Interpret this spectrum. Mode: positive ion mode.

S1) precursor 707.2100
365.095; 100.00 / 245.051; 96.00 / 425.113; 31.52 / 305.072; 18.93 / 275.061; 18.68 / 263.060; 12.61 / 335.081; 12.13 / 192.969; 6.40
Precursor ion composition C21H44N2O22P+; no structure assigned. tR 1.9 min.
Assigned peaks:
- 425.113 C12H25O16+
- 335.081 C9H19O13+

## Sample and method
Organism or sample type: Caryota urens
Mass spectrometer: Orbitrap Fusion
Setting: botanical garden, adult live plants
Material: leaf
Title: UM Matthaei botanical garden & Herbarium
Keywords: Plant peptides
